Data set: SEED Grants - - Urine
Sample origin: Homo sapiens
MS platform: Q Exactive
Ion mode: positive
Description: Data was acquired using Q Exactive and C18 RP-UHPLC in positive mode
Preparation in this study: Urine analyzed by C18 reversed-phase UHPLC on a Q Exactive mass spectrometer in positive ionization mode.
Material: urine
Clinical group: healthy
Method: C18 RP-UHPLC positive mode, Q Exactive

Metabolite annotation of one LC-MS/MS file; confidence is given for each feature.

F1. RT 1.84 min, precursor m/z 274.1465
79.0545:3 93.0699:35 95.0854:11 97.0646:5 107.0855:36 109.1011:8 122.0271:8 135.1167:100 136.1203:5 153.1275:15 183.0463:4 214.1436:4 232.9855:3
The ion is C13H24NO3S+. (p = 0.99).
Peak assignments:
153.1275 = C10H17O+
135.1167 = C10H15+
122.0271 = C3H8NO2S+
109.1011 = C8H13+
107.0855 = C8H11+
97.0646 = C6H9O+
95.0854 = C7H11+
93.0699 = C7H9+

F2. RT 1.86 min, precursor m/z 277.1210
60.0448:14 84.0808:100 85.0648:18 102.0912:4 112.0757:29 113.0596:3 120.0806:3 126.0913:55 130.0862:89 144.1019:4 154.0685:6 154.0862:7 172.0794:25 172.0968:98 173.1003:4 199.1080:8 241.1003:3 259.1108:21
Formula C11H20N2O4S ([M+H]+), rings plus double bonds: 3. No structure assigned.
Peak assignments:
259.1108 = C11H19N2O3S+ (H2O lost)
199.1080 = C9H15N2O3+ (C2H6OS lost)
172.0968 = C8H14NO3+
172.0794 = C8H14NOS+
154.0862 = C8H12NO2+
154.0685 = C8H12NS+
130.0862 = C6H12NO2+
126.0913 = C7H12NO+
112.0757 = C6H10NO+
85.0648 = C5H9O+
84.0808 = C5H10N+
60.0448 = C2H6NO+

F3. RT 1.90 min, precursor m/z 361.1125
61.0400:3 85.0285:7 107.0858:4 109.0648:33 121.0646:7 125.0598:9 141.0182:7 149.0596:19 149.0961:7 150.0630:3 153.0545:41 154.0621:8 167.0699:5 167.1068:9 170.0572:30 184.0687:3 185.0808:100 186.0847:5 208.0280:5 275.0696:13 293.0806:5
Ion C15H21O10+, likely [M+H]+ of C15H20O10; structure open. (p = 0.98).
Peak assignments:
185.0808 = C9H13O4+
170.0572 = C8H10O4+•
167.1068 = C10H15O2+
167.0699 = C9H11O3+
153.0545 = C8H9O3+
149.0961 = C10H13O+
149.0596 = C9H9O2+
141.0182 = C6H5O4+
125.0598 = C7H9O2+
121.0646 = C8H9O+
109.0648 = C7H9O+
85.0285 = C4H5O2+

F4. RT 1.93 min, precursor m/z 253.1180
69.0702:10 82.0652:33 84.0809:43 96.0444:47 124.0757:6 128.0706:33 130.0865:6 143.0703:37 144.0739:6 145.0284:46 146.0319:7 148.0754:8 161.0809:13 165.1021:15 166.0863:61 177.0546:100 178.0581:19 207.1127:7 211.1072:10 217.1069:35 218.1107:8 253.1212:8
The ion is C12H17N2O4+. (p = 0.99).
Peak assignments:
253.1212 = C12H17N2O4+ (precursor)
211.1072 = C10H15N2O3+ (C2H2O lost)
207.1127 = C11H15N2O2+ (CH2O2 lost)
177.0546 = C10H9O3+ (C2H8N2O lost)
166.0863 = C9H12NO2+ (C3H5NO2 lost)
165.1021 = C9H13N2O+ (C3H4O3 lost)
161.0809 = C7H13O4+ (C5H4N2 lost)
148.0754 = C9H10NO+
145.0284 = C9H5O2+
143.0703 = C7H11O3+
130.0865 = C6H12NO2+
128.0706 = C6H10NO2+
124.0757 = C7H10NO+
96.0444 = C5H6NO+
84.0809 = C5H10N+
82.0652 = C5H8N+
69.0702 = C5H9+

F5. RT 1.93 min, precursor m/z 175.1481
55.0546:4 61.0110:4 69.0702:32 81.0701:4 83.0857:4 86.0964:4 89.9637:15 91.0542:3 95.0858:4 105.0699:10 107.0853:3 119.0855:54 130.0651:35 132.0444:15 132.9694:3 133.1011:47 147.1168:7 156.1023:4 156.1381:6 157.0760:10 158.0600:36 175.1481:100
The ion is C13H19+. (p = 0.98).
Peak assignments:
175.1481 = C13H19+ (precursor)
147.1168 = C11H15+ (C2H4 lost)
133.1011 = C10H13+ (C3H6 lost)
119.0855 = C9H11+ (C4H8 lost)
107.0853 = C8H11+ (C5H8 lost)
105.0699 = C8H9+ (C5H10 lost)
95.0858 = C7H11+ (C6H8 lost)
91.0542 = C7H7+ (C6H12 lost)
83.0857 = C6H11+ (C7H8 lost)
81.0701 = C6H9+ (C7H10 lost)
69.0702 = C5H9+
55.0546 = C4H7+

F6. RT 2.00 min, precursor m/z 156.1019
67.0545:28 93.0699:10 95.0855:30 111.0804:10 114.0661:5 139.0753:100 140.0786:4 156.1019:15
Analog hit: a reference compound | CC1CCC(CN)(CC(=O)O)C1 | [M+H-H2O]+ | delta +1.9793 | +O -CH2. Ion formula C8H14NO2+. The link is tentative.
Peak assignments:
156.1019 = C8H14NO2+ (precursor)
139.0753 = C8H11O2+ (NH3 lost)
111.0804 = C7H11O+ (CH3NO lost)
95.0855 = C7H11+ (CH3NO2 lost)
93.0699 = C7H9+ (CH5NO2 lost)
67.0545 = C5H7+ (C3H7NO2 lost)

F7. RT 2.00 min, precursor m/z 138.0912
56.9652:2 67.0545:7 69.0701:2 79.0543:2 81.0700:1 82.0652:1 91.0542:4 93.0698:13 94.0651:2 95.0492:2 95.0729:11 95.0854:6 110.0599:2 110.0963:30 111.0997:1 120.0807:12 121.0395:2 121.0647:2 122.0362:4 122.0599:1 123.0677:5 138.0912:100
The ion is C8H12NO+. (p = 1.00).
Peak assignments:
138.0912 = C8H12NO+ (precursor)
123.0677 = C7H9NO+•
122.0599 = C7H8NO+ (CH4 lost)
121.0647 = C8H9O+ (NH3 lost)
120.0807 = C8H10N+ (H2O lost)
110.0963 = C7H12N+ (CO lost)
110.0599 = C6H8NO+ (C2H4 lost)
95.0854 = C7H11+ (HNCO lost)
95.0492 = C6H7O+ (C2H5N lost)
94.0651 = C6H8N+ (C2H4O lost)
93.0698 = C7H9+ (CH3NO lost)
91.0542 = C7H7+ (CH5NO lost)
82.0652 = C5H8N+ (C3H4O lost)
81.0700 = C6H9+ (C2H3NO lost)
79.0543 = C6H7+ (C2H5NO lost)
69.0701 = C5H9+ (C3H3NO lost)
67.0545 = C5H7+ (C3H5NO lost)

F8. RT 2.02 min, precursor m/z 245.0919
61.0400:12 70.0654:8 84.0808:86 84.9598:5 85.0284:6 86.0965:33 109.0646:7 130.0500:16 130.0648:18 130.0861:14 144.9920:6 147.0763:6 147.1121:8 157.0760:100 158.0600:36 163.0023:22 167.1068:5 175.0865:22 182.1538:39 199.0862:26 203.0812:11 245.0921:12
The ion is C13H13N2O3+. (p = 0.93).
Peak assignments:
245.0921 = C13H13N2O3+ (precursor)
203.0812 = C11H11N2O2+ (C2H2O lost)
199.0862 = C12H11N2O+ (CH2O2 lost)
175.0865 = C10H11N2O+ (C3H2O2 lost)
158.0600 = C10H8NO+ (C3H5NO2 lost)
157.0760 = C10H9N2+ (C3H4O3 lost)
130.0648 = C9H8N+
130.0500 = C5H8NO3+
109.0646 = C7H9O+
85.0284 = C4H5O2+
70.0654 = C4H8N+

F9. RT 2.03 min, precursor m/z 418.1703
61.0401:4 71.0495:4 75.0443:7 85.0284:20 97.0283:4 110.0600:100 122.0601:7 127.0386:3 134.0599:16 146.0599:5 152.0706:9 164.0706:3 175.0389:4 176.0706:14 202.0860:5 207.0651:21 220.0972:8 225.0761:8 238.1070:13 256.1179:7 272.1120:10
The ion is C18H28NO10+. (p = 0.90).
Peak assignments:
272.1120 = C12H18NO6+
256.1179 = C12H18NO5+
238.1070 = C12H16NO4+
225.0761 = C11H13O5+
220.0972 = C12H14NO3+
207.0651 = C11H11O4+
202.0860 = C12H12NO2+
176.0706 = C10H10NO2+
175.0389 = C10H7O3+
152.0706 = C8H10NO2+
146.0599 = C9H8NO+
134.0599 = C8H8NO+
122.0601 = C7H8NO+
110.0600 = C6H8NO+
97.0283 = C5H5O2+
85.0284 = C4H5O2+
75.0443 = C3H7O2+

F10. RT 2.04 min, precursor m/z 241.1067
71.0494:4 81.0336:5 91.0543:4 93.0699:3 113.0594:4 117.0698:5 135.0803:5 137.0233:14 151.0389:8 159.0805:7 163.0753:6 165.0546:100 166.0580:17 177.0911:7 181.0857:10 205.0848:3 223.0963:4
The ion is C12H17O5+. (p = 1.00).
Peak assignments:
181.0857 = C10H13O3+ (C2H4O2 lost)
177.0911 = C11H13O2+ (CH2O2 + H2O lost)
165.0546 = C9H9O3+ (C3H8O2 lost)
163.0753 = C10H11O2+ (C2H6O3 lost)
159.0805 = C11H11O+ (CH6O4 lost)
151.0389 = C8H7O3+ (C4H10O2 lost)
137.0233 = C7H5O3+
135.0803 = C9H11O+
117.0698 = C9H9+
113.0594 = C6H9O2+
91.0543 = C7H7+
81.0336 = C5H5O+

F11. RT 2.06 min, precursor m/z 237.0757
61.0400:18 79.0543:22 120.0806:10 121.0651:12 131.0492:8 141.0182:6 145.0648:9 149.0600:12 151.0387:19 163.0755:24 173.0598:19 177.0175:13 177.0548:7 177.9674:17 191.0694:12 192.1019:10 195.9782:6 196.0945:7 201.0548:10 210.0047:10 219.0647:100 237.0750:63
The ion is C12H13O5+. (p = 1.00).
Peak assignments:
237.0750 = C12H13O5+ (precursor)
219.0647 = C12H11O4+ (H2O lost)
201.0548 = C12H9O3+ (2 H2O lost)
191.0694 = C11H11O3+ (CH2O2 lost)
177.0548 = C10H9O3+ (C2H4O2 lost)
177.0175 = C9H5O4+ (C3H8O lost)
173.0598 = C11H9O2+ (CH2O2 + H2O lost)
163.0755 = C10H11O2+ (C2H2O3 lost)
151.0387 = C8H7O3+ (C4H6O2 lost)
149.0600 = C9H9O2+ (C3H4O3 lost)
145.0648 = C10H9O+ (C2H4O4 lost)
141.0182 = C6H5O4+ (C6H8O lost)
131.0492 = C9H7O+
121.0651 = C8H9O+
79.0543 = C6H7+

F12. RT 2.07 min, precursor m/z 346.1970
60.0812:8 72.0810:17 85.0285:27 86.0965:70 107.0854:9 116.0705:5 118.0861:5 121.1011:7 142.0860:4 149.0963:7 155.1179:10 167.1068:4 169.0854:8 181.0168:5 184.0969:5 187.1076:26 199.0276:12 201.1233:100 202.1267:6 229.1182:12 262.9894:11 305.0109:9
Ion C15H28N3O6+, likely [M+H]+ of C15H27N3O6; structure open. (p = 0.99).
Peak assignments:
229.1182 = C10H17N2O4+
201.1233 = C9H17N2O3+
187.1076 = C8H15N2O3+
184.0969 = C9H14NO3+
169.0854 = C9H13O3+
167.1068 = C10H15O2+
155.1179 = C8H15N2O+
149.0963 = C10H13O+
142.0860 = C7H12NO2+
121.1011 = C9H13+
118.0861 = C5H12NO2+
116.0705 = C5H10NO2+
107.0854 = C8H11+
86.0965 = C5H12N+
85.0285 = C4H5O2+
72.0810 = C4H10N+
60.0812 = C3H10N+

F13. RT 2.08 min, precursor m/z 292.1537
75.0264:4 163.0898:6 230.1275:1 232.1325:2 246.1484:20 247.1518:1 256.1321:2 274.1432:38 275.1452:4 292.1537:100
Ion C16H22NO4+, likely [M+H]+ of C16H21NO4; structure open. (p = 0.83).
Ranked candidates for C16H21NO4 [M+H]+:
0.21 O=C1CC2CC3C(=O)C4(O)N5CCCC13C4(C2)C(O)CC5
0.04 O=C1C=C2C(O)(CCCN3CCC4=CCC(O)CC423)CO1
0.75 not listed
Peak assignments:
292.1537 = C16H22NO4+ (precursor)
274.1432 = C16H20NO3+ (H2O lost)
256.1321 = C16H18NO2+ (2 H2O lost)
246.1484 = C15H20NO2+ (CH2O2 lost)
232.1325 = C14H18NO2+ (C2H4O2 lost)

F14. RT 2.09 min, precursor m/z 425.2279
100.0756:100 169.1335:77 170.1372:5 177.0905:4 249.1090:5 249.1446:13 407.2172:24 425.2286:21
C21H33N2O7+ fits the precursor and fragments; [M+H]+ of C21H32N2O7. Structure not assigned.
Peak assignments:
425.2286 = C21H33N2O7+ (precursor)
407.2172 = C21H31N2O6+ (H2O lost)
249.1446 = C10H21N2O5+
249.1090 = C9H17N2O6+
177.0905 = C11H13O2+
169.1335 = C9H17N2O+
100.0756 = C5H10NO+

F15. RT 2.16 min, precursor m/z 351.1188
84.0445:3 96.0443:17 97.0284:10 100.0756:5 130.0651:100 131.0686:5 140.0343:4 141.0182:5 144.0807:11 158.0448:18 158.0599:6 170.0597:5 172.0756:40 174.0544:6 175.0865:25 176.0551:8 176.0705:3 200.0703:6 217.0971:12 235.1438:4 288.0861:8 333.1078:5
Ion C16H19N2O7+, likely [M+H]+ of C16H18N2O7; structure open. (p = 0.98).
Peak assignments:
333.1078 = C16H17N2O6+ (H2O lost)
288.0861 = C15H14NO5+ (CH5NO2 lost)
235.1438 = C13H19N2O2+
217.0971 = C12H13N2O2+
200.0703 = C12H10NO2+
176.0551 = C6H10NO5+
175.0865 = C10H11N2O+
174.0544 = C10H8NO2+
172.0756 = C11H10NO+
170.0597 = C11H8NO+
158.0599 = C10H8NO+
158.0448 = C6H8NO4+
144.0807 = C10H10N+
141.0182 = C6H5O4+
140.0343 = C6H6NO3+
130.0651 = C9H8N+
100.0756 = C5H10NO+
97.0284 = C5H5O2+
96.0443 = C5H6NO+

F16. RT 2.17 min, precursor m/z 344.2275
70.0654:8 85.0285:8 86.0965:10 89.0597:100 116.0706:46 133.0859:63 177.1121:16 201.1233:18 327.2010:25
The ion is C14H34NO8+. (p = 1.00).
Peak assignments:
327.2010 = C14H31O8+ (NH3 lost)
177.1121 = C8H17O4+
133.0859 = C6H13O3+
89.0597 = C4H9O2+
85.0285 = C4H5O2+

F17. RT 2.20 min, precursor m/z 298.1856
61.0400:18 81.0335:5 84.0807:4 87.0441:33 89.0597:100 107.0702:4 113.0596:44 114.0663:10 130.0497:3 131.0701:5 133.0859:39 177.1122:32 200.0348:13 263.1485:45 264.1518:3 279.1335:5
Ion C12H28NO7+, likely [M+NH4]+ of C12H24O7; structure open. (p = 0.98).
Ranked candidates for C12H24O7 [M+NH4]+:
0.15 O=CCOCCOCCOCCOCCOCCO
0.08 1,4,7,10,13,16-hexaoxacyclooctadecan-2-ol, OC1COCCOCCOCCOCCOCCO1
0.07 1,4,7,10,13-pentaoxacycloheptadecane-15,16-diol, OC1COCCOCCOCCOCCOCC1O
0.06 O=C(CCCO)OCCOCCOCCOCCO (in silico)
0.64 not listed
Peak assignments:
263.1485 = C12H23O6+ (H2O + NH3 lost)
177.1122 = C8H17O4+
133.0859 = C6H13O3+
131.0701 = C6H11O3+
113.0596 = C6H9O2+
89.0597 = C4H9O2+
87.0441 = C4H7O2+
81.0335 = C5H5O+

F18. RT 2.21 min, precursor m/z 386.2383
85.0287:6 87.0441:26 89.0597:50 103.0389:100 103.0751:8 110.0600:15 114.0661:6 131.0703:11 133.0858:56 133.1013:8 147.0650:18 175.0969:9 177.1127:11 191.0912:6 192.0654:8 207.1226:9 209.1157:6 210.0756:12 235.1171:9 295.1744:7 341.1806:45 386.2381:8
Ion C16H36NO9+, likely [M+NH4]+ of C16H32O9; structure open. (p = 0.94).
Ranked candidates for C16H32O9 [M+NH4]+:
0.14 CCOC(=O)COCCOCCOCCOCCOCCOCCO
0.86 not listed
Peak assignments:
386.2381 = C16H36NO9+ (precursor)
341.1806 = C14H29O9+ (C2H7N lost)
295.1744 = C13H27O7+ (C3H9NO2 lost)
210.0756 = C10H12NO4+
207.1226 = C9H19O5+
192.0654 = C10H10NO3+
191.0912 = C8H15O5+
177.1127 = C8H17O4+
175.0969 = C8H15O4+
147.0650 = C6H11O4+
133.1013 = C10H13+
133.0858 = C6H13O3+
131.0703 = C6H11O3+
103.0751 = C5H11O2+
103.0389 = C4H7O3+
89.0597 = C4H9O2+
87.0441 = C4H7O2+
85.0287 = C4H5O2+

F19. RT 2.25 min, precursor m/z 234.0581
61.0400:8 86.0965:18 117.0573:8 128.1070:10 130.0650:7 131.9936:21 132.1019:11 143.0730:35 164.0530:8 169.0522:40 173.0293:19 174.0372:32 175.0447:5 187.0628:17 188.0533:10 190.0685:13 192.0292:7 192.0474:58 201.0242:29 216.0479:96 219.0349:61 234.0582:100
Ion C12H12NO2S+, likely [M+H]+ of C12H11NO2S; structure open. (p = 0.90).
Peak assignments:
234.0582 = C12H12NO2S+ (precursor)
219.0349 = C11H9NO2S+•
216.0479 = C12H10NOS+ (H2O lost)
201.0242 = C11H7NOS+•
192.0474 = C10H10NOS+ (C2H2O lost)
190.0685 = C11H12NS+ (CO2 lost)
188.0533 = C11H10NS+ (CH2O2 lost)
187.0628 = C11H9NO2+•
174.0372 = C10H8NS+ (C2H4O2 lost)
173.0293 = C10H7NS+•
169.0522 = C11H7NO+•
164.0530 = C9H10NS+ (C3H2O2 lost)
143.0730 = C10H9N+•
130.0650 = C9H8N+

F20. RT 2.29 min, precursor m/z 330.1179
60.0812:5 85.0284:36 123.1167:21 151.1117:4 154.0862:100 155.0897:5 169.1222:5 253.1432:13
The ion is C14H20NO8+. (p = 0.99).
Peak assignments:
169.1222 = C10H17O2+
154.0862 = C8H12NO2+
123.1167 = C9H15+
85.0284 = C4H5O2+
60.0812 = C3H10N+

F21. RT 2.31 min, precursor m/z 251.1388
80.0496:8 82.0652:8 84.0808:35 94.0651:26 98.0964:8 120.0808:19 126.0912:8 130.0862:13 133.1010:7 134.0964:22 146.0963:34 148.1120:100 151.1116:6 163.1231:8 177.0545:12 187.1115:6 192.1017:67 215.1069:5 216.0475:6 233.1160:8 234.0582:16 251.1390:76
The ion is C13H19N2O3+. (p = 0.96).
Peak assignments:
251.1390 = C13H19N2O3+ (precursor)
192.1017 = C11H14NO2+ (C2H5NO lost)
177.0545 = C10H9O3+ (C3H10N2 lost)
163.1231 = C10H15N2+ (C3H4O3 lost)
151.1116 = C10H15O+
148.1120 = C10H14N+
146.0963 = C10H12N+
134.0964 = C9H12N+
133.1010 = C10H13+
130.0862 = C6H12NO2+
126.0912 = C7H12NO+
120.0808 = C8H10N+
98.0964 = C6H12N+
94.0651 = C6H8N+
84.0808 = C5H10N+
82.0652 = C5H8N+
80.0496 = C5H6N+

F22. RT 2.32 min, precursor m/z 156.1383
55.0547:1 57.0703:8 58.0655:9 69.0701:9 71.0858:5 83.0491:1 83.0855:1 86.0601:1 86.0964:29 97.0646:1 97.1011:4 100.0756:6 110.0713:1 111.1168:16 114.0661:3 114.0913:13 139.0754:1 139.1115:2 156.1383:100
The ion is C9H18NO+. (p = 1.00).
Peak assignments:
156.1383 = C9H18NO+ (precursor)
139.1115 = C9H15O+ (NH3 lost)
114.0913 = C6H12NO+ (C3H6 lost)
111.1168 = C8H15+ (CH3NO lost)
100.0756 = C5H10NO+ (C4H8 lost)
97.1011 = C7H13+ (C2H5NO lost)
86.0964 = C5H12N+ (C4H6O lost)
83.0855 = C6H11+ (C3H7NO lost)
71.0858 = C5H11+ (C4H7NO lost)
69.0701 = C5H9+ (C4H9NO lost)
58.0655 = C3H8N+ (C6H10O lost)
57.0703 = C4H9+ (C5H9NO lost)

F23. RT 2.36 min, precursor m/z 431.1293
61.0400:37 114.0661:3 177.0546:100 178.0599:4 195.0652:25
Unknown.

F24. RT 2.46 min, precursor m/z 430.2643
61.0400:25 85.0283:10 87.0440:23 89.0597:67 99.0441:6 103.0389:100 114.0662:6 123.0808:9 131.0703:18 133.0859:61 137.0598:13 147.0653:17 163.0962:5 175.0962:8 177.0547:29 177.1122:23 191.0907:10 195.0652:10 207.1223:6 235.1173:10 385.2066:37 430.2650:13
Ion C18H40NO10+, likely [M+NH4]+ of C18H36O10; structure open. (p = 0.91).
Ranked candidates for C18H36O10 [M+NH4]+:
0.35 CCOC(=O)COCCOCCOCCOCCOCCOCCOCCO
0.13 COC(=O)CCOCCOCCOCCOCCOCCOCCOCCO
0.52 not listed
Peak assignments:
430.2650 = C18H40NO10+ (precursor)
385.2066 = C16H33O10+ (C2H7N lost)
235.1173 = C10H19O6+
207.1223 = C9H19O5+
195.0652 = C10H11O4+
191.0907 = C8H15O5+
177.1122 = C8H17O4+
177.0547 = C10H9O3+
175.0962 = C8H15O4+
163.0962 = C7H15O4+
147.0653 = C6H11O4+
137.0598 = C8H9O2+
133.0859 = C6H13O3+
131.0703 = C6H11O3+
123.0808 = C8H11O+
103.0389 = C4H7O3+
99.0441 = C5H7O2+
89.0597 = C4H9O2+
87.0440 = C4H7O2+
85.0283 = C4H5O2+

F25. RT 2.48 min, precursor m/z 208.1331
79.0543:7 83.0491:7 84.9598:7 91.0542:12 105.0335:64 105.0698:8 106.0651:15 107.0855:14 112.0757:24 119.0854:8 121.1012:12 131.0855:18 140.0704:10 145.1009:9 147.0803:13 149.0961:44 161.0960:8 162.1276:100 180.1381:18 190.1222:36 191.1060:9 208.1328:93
The ion is C12H18NO2+. (p = 0.99).
Peak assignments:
208.1328 = C12H18NO2+ (precursor)
191.1060 = C12H15O2+ (NH3 lost)
190.1222 = C12H16NO+ (H2O lost)
180.1381 = C11H18NO+ (CO lost)
162.1276 = C11H16N+ (CH2O2 lost)
161.0960 = C11H13O+ (CH5NO lost)
149.0961 = C10H13O+ (C2H5NO lost)
147.0803 = C10H11O+ (C2H7NO lost)
145.1009 = C11H13+ (CH5NO2 lost)
140.0704 = C7H10NO2+ (C5H8 lost)
131.0855 = C10H11+ (C2H7NO2 lost)
121.1012 = C9H13+ (C3H5NO2 lost)
119.0854 = C9H11+ (C3H7NO2 lost)
112.0757 = C6H10NO+ (C6H8O lost)
107.0855 = C8H11+
106.0651 = C7H8N+
105.0698 = C8H9+
105.0335 = C7H5O+
91.0542 = C7H7+
83.0491 = C5H7O+
79.0543 = C6H7+
